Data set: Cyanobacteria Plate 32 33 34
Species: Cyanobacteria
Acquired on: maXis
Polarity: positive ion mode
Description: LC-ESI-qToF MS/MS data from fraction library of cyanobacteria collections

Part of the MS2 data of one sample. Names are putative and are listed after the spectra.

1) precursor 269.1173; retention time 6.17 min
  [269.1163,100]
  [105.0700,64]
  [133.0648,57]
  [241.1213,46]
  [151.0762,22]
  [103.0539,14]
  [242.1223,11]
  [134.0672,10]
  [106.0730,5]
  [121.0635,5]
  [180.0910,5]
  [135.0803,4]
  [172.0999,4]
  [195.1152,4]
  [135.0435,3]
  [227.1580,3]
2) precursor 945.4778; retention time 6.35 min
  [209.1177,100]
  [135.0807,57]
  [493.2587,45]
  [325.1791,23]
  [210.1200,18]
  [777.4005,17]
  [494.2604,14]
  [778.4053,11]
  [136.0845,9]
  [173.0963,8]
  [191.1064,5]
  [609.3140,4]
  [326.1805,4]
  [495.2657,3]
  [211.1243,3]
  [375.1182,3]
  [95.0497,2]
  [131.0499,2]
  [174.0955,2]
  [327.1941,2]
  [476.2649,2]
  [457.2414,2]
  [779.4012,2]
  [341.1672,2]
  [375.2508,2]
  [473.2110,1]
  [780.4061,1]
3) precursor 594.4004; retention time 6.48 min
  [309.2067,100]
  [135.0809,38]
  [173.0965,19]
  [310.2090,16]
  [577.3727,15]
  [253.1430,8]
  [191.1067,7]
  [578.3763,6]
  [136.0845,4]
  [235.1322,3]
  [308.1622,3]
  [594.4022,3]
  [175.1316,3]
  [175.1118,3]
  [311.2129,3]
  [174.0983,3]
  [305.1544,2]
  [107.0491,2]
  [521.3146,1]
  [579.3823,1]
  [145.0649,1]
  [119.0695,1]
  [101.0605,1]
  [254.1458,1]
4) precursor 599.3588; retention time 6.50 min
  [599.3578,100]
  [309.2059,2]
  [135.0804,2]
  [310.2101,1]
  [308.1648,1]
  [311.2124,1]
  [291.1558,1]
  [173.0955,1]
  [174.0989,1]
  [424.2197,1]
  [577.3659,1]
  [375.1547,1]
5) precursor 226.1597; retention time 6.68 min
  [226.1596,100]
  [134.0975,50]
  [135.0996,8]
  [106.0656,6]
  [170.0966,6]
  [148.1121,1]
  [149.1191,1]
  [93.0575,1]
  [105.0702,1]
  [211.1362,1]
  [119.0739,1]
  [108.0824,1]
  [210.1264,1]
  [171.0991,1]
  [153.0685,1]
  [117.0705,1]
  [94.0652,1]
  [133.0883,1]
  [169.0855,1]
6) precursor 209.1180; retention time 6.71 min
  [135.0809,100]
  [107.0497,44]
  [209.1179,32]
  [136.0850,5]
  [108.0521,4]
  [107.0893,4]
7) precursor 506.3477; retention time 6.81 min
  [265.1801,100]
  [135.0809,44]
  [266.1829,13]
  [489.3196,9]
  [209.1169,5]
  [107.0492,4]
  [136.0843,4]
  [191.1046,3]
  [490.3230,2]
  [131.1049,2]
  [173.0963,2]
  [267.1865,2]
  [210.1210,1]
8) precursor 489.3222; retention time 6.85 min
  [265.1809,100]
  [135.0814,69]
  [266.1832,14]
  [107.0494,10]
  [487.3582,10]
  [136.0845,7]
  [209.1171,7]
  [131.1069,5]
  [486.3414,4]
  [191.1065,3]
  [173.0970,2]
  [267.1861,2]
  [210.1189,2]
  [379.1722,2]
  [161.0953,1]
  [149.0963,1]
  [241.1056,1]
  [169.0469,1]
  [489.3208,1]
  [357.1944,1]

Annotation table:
1 (269.1173): Composition C17H17O3+; not identified further.
2 (945.4778): Ion C57H69O12+, likely [M+H]+ of C57H68O12; structure open. Class: Benzene and substituted derivatives.
Candidates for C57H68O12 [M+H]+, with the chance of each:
  CC(C)(c1ccc(OCC(O)CO)cc1)c1ccc(OCC(O)COc2ccc(C(C)(C)c3ccc(OCC(O)COc4ccc(C(C)(C)c5ccc(OCC(O)CO)cc5)cc4)cc3)cc2)cc1 (in silico) 0.19
  CC(C)(c1ccc(O)cc1)c1ccc(OCC(O)COCC(O)COc2ccc(C(C)(C)c3ccc(OCC(O)COc4ccc(C(C)(C)c5ccc(OCC(O)CO)cc5)cc4)cc3)cc2)cc1 (in silico) 0.03
  none of these 0.78
3 (594.4004): Ion C33H56NO8+, likely [M+NH4]+ of C33H52O8; structure open.
Candidates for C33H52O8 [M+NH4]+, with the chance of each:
  CCCCOCCOCC(O)COc1ccc(C(C)(C)c2ccc(OCC(O)COCCOCCCC)cc2)cc1 (in silico) 0.21
  none of these 0.79
4 (599.3588): Ion C33H52NaO8+, likely [M+Na]+ of C33H52O8; structure open. Class: Benzene and substituted derivatives. Another ion of the same compound would help confirm this. (p = 0.91)
5 (226.1597): Composition C16H20N+; not identified further. Class: Benzene and substituted derivatives. (p = 1.00)
6 (209.1180): Composition C12H17O3+; not identified further.
7 (506.3477): Ion C29H48NO6+, likely [M+NH4]+ of C29H44O6; structure open. (p = 1.00).
Candidates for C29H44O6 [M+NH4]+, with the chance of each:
  CCCCOCC(O)COc1ccc(C(C)(C)c2ccc(OCC(O)COCCCC)cc2)cc1 0.30
  CC(C)COCC(O)COc1ccc(C(C)(C)c2ccc(OCC(O)COCC(C)C)cc2)cc1 (in silico) 0.07
  none of these 0.63
8 (489.3222): Ion C29H45O6+, likely [M+H]+ of C29H44O6; structure open. Class: Benzene and substituted derivatives. (p = 0.99).
Candidates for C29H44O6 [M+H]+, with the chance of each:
  CCCCOCC(O)COc1ccc(C(C)(C)c2ccc(OCC(O)COCCCC)cc2)cc1 0.30
  CC(C)COCC(O)COc1ccc(C(C)(C)c2ccc(OCC(O)COCC(C)C)cc2)cc1 (in silico) 0.08
  none of these 0.62
